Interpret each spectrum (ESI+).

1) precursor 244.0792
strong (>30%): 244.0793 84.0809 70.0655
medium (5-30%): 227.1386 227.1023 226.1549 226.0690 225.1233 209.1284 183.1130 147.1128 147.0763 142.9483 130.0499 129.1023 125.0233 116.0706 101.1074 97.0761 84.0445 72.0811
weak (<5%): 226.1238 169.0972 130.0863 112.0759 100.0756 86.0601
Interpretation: Likely formula C8H15NO6 ([M+Na]+, ion C8H15NNaO6+). (p = 0.93). Retention 0.3 min.
Fragment ions: 244.0793: C8H15NNaO6+ precursor | 226.0690: C8H13NNaO5+ loss of H2O | 130.0499: C5H8NO3+ | 125.0233: C6H5O3+ | 116.0706: C5H10NO2+ | 112.0759: C6H10NO+ | 84.0809: C5H10N+ | 84.0445: C4H6NO+ | 72.0811: C4H10N+ | 70.0655: C4H8N+

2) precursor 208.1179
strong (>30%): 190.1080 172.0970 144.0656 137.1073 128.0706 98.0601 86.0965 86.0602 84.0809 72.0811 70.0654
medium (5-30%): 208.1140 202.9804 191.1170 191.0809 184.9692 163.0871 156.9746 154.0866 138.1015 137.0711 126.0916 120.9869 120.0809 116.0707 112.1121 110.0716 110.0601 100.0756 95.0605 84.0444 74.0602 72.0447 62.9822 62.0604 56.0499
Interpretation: Likely formula C8H17NO5 ([M+H]+, ion C8H18NO5+). (p = 0.93). Retention 0.3 min.
Fragment ions: 190.1080: C8H16NO4+ loss of H2O | 172.0970: C8H14NO3+ loss of 2 H2O | 154.0866: C8H12NO2+ loss of 3 H2O | 144.0656: C6H10NO3+ loss of C2H8O2 | 128.0706: C6H10NO2+ loss of C2H8O3 | 126.0916: C7H12NO+ loss of CH6O4 | 116.0707: C5H10NO2+ loss of C3H8O3 | 112.1121: C7H14N+ loss of CH4O5 | 110.0601: C6H8NO+ loss of C2H10O4 | 100.0756: C5H10NO+ | 98.0601: C5H8NO+ | 86.0965: C5H12N+ | 86.0602: C4H8NO+ | 84.0809: C5H10N+ | 84.0444: C4H6NO+ | 74.0602: C3H8NO+ | 72.0811: C4H10N+ | 72.0447: C3H6NO+ | 70.0654: C4H8N+ | 62.0604: C2H8NO+ | 56.0499: C3H6N+

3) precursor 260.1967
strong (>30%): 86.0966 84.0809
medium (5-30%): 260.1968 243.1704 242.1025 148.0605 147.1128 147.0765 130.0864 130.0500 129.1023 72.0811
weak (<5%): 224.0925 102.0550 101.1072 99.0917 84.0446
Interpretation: Likely formula C12H25N3O3 ([M+H]+, ion C12H26N3O3+). Class: Carboxylic acids and derivatives. (p = 0.96). Retention 0.4 min.
Structure candidates for C12H25N3O3 [M+H]+, most likely first: isoleucyl-lysine, CCC(C)C(N)C(=O)NC(CCCCN)C(=O)O: 17% | leucyllysine, CC(C)CC(N)C(=O)NC(CCCCN)C(=O)O: 10% | H-Lys-Leu-OH, CC(C)CC(NC(=O)C(N)CCCCN)C(=O)O: 4% | Lysyl-Isoleucine, CCC(C)C(NC(=O)C(N)CCCCN)C(=O)O: 4% | not listed: 65%
Fragment ions: 260.1968: C12H26N3O3+ precursor | 243.1704: C12H23N2O3+ loss of NH3 | 147.1128: C6H15N2O2+ | 147.0765: C5H11N2O3+ | 130.0864: C6H12NO2+ | 130.0500: C5H8NO3+ | 129.1023: C6H13N2O+ | 101.1072: C5H13N2+ | 86.0966: C5H12N+ | 84.0809: C5H10N+ | 84.0446: C4H6NO+ | 72.0811: C4H10N+

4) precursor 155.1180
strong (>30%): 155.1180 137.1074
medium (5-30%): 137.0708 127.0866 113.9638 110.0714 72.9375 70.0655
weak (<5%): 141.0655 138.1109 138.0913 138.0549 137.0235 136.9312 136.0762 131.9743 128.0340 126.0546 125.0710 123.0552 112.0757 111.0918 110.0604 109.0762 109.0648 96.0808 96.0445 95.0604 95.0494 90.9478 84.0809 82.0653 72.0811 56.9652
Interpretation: Composition C8H15N2O+; not identified further. (p = 0.99). Retention 0.4 min.
Fragment ions: 155.1180: C8H15N2O+ precursor | 138.0913: C8H12NO+ loss of NH3 | 137.1074: C8H13N2+ loss of H2O | 127.0866: C6H11N2O+ loss of C2H4 | 125.0710: C6H9N2O+ loss of C2H6 | 112.0757: C6H10NO+ loss of C2H5N | 111.0918: C6H11N2+ loss of C2H4O | 110.0604: C6H8NO+ loss of C2H7N | 109.0762: C6H9N2+ loss of C2H6O | 109.0648: C7H9O+ loss of CH6N2 | 96.0808: C6H10N+ loss of C2H5NO | 96.0445: C5H6NO+ loss of C3H9N | 95.0604: C5H7N2+ loss of C3H8O | 95.0494: C6H7O+ loss of C2H8N2 | 84.0809: C5H10N+ loss of C3H5NO | 70.0655: C4H8N+ loss of C4H7NO

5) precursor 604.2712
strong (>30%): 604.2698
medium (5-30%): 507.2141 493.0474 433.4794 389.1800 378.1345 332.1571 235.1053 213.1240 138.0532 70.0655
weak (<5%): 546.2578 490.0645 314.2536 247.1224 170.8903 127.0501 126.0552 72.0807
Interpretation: Likely formula C25H39N7O9 ([M+Na]+, ion C25H39N7NaO9+). Class: Polypeptides. Another ion of the same compound would help confirm this. (p = 0.90). Retention 0.5 min.
Fragment ions: 604.2698: C25H39N7NaO9+ precursor | 332.1571: C12H22N5O6+ | 314.2536: C13H33N5NaO2+ | 247.1224: C17H15N2+ | 235.1053: C10H16N2NaO3+ | 213.1240: C10H17N2O3+ | 127.0501: C5H7N2O2+ | 126.0552: C6H8NO2+ | 72.0807: C4H10N+ | 70.0655: C4H8N+

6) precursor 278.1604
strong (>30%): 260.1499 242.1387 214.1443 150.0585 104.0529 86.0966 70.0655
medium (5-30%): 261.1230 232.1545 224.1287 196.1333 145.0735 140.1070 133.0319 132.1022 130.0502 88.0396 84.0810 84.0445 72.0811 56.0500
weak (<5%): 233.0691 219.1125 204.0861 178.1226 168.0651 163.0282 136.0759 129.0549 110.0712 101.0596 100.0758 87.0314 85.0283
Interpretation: Ion formula probably C12H24NO6+. (p = 0.54). Retention 0.5 min.
Fragment ions: 260.1499: C12H22NO5+ loss of H2O | 242.1387: C12H20NO4+ loss of 2 H2O | 232.1545: C11H22NO4+ loss of CH2O2 | 224.1287: C12H18NO3+ loss of 3 H2O | 214.1443: C11H20NO3+ loss of CH2O2 + H2O | 204.0861: C8H14NO5+ loss of C4H10O | 196.1333: C11H18NO2+ loss of CH6O4 | 140.1070: C8H14NO+ | 136.0759: C8H10NO+ | 132.1022: C6H14NO2+ | 130.0502: C5H8NO3+ | 101.0596: C5H9O2+ | 88.0396: C3H6NO2+ | 86.0966: C5H12N+ | 84.0810: C5H10N+ | 84.0445: C4H6NO+ | 72.0811: C4H10N+ | 70.0655: C4H8N+ | 56.0500: C3H6N+

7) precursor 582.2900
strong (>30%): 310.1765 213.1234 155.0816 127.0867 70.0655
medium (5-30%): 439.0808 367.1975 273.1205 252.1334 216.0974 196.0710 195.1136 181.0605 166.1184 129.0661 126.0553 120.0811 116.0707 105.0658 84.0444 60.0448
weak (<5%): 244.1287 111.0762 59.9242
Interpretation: Likely formula C25H39N7O9 ([M+H]+, ion C25H40N7O9+). Class: Polypeptides. (p = 0.98). Retention 0.5 min.
Structure candidates for C25H39N7O9 [M+H]+, most likely first: NC(=O)CCC(NC(=O)C(N)CO)C(=O)NCC(=O)N1CCCC1C(=O)N1CCCC1C(=O)N1CCCC1C(=O)O (in silico): 21% | not listed: 79%
Fragment ions: 310.1765: C15H24N3O4+ | 273.1205: C10H17N4O5+ | 252.1334: C10H16N6O2+• | 244.1287: C10H18N3O4+ | 216.0974: C8H14N3O4+ | 213.1234: C10H17N2O3+ | 196.0710: C8H10N3O3+ | 195.1136: C10H15N2O2+ | 181.0605: C8H9N2O3+ | 166.1184: C5H16N3O3+ | 155.0816: C7H11N2O2+ | 129.0661: C5H9N2O2+ | 127.0867: C6H11N2O+ | 126.0553: C6H8NO2+ | 120.0811: C8H10N+ | 116.0707: C5H10NO2+ | 105.0658: C3H9N2O2+ | 84.0444: C4H6NO+ | 70.0655: C4H8N+ | 60.0448: C2H6NO+

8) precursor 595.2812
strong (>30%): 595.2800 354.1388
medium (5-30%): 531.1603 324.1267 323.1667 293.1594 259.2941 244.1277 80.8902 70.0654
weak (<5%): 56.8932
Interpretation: Unknown. Retention 0.6 min.

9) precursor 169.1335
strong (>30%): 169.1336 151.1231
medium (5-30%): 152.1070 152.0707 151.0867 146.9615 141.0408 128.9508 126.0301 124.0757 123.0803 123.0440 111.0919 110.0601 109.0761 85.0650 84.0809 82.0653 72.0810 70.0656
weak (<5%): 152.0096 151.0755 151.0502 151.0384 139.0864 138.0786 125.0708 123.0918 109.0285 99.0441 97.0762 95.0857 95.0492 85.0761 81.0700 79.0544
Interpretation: Composition C9H17N2O+; not identified further. (p = 0.99). Retention 0.6 min.
Fragment ions: 169.1336: C9H17N2O+ precursor | 152.1070: C9H14NO+ loss of NH3 | 151.1231: C9H15N2+ loss of H2O | 139.0864: C7H11N2O+ loss of C2H6 | 125.0708: C6H9N2O+ loss of C3H8 | 124.0757: C7H10NO+ loss of C2H7N | 123.0918: C7H11N2+ loss of C2H6O | 123.0803: C8H11O+ loss of CH6N2 | 111.0919: C6H11N2+ loss of C3H6O | 110.0601: C6H8NO+ loss of C3H9N | 109.0761: C6H9N2+ loss of C3H8O | 97.0762: C5H9N2+ loss of C4H8O | 95.0857: C7H11+ loss of C2H6N2O | 95.0492: C6H7O+ loss of C3H10N2 | 85.0650: C5H9O+ loss of C4H8N2 | 84.0809: C5H10N+ loss of C4H7NO | 82.0653: C5H8N+ loss of C4H9NO | 81.0700: C6H9+ loss of C3H8N2O | 79.0544: C6H7+ loss of C3H10N2O | 72.0810: C4H10N+ loss of C5H7NO | 70.0656: C4H8N+ loss of C5H9NO

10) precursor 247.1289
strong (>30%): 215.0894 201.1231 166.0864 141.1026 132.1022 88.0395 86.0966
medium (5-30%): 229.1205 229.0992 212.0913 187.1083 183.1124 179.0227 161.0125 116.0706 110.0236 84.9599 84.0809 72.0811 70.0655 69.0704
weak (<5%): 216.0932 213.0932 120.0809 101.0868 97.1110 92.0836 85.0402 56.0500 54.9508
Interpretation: Likely formula C10H18N2O5 ([M+H]+, ion C10H19N2O5+). Class: Carboxylic acids and derivatives. (p = 0.97). Retention 0.6 min.
Structure candidates for C10H18N2O5 [M+H]+, most likely first: Asp-Ile, CCC(C)C(NC(=O)C(N)CC(=O)O)C(=O)O: 16% | aspartylleucine, CC(C)CC(NC(=O)C(N)CC(=O)O)C(=O)O: 10% | not listed: 74%
Fragment ions: 212.0913: C10H14NO4+ loss of H2O + NH3 | 201.1231: C9H17N2O3+ loss of CH2O2 | 187.1083: C8H15N2O3+ loss of C2H4O2 | 183.1124: C9H15N2O2+ loss of CH2O2 + H2O | 166.0864: C9H12NO2+ loss of CH7NO3 | 141.1026: C7H13N2O+ | 132.1022: C6H14NO2+ | 120.0809: C8H10N+ | 116.0706: C5H10NO2+ | 110.0236: C5H4NO2+ | 88.0395: C3H6NO2+ | 86.0966: C5H12N+ | 85.0402: C3H5N2O+ | 84.0809: C5H10N+ | 72.0811: C4H10N+ | 70.0655: C4H8N+ | 69.0704: C5H9+

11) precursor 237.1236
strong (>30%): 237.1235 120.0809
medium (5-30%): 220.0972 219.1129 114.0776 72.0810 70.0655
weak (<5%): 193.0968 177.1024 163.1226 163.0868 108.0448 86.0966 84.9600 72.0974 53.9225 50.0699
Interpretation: Composition C12H17N2O3+; not identified further. (p = 0.98). Retention 0.6 min.
Fragment ions: 237.1235: C12H17N2O3+ precursor | 220.0972: C12H14NO3+ loss of NH3 | 219.1129: C12H15N2O2+ loss of H2O | 193.0968: C10H13N2O2+ loss of C2H4O | 177.1024: C10H13N2O+ loss of C2H4O2 | 163.1226: C10H15N2+ loss of C2H2O3 | 163.0868: C9H11N2O+ loss of C3H6O2 | 120.0809: C8H10N+ | 108.0448: C6H6NO+ | 86.0966: C5H12N+ | 72.0810: C4H10N+ | 70.0655: C4H8N+

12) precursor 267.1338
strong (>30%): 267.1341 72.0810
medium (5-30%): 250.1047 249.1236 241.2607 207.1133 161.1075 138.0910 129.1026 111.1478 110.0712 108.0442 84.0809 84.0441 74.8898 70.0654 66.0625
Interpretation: Likely formula C13H18N2O4 ([M+H]+, ion C13H19N2O4+). (p = 0.86). Retention 0.7 min.
Fragment ions: 267.1341: C13H19N2O4+ precursor | 249.1236: C13H17N2O3+ loss of H2O | 207.1133: C11H15N2O2+ loss of C2H4O2 | 161.1075: C10H13N2+ | 138.0910: C8H12NO+ | 129.1026: C6H13N2O+ | 108.0442: C6H6NO+ | 84.0809: C5H10N+ | 84.0441: C4H6NO+ | 72.0810: C4H10N+ | 70.0654: C4H8N+

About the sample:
Organism: Homo sapiens
Mass spectrometer: Q Exactive
Run details: extract: 80% methanol; time: waking; material: saliva
Study: SEED - Saliva Dataset
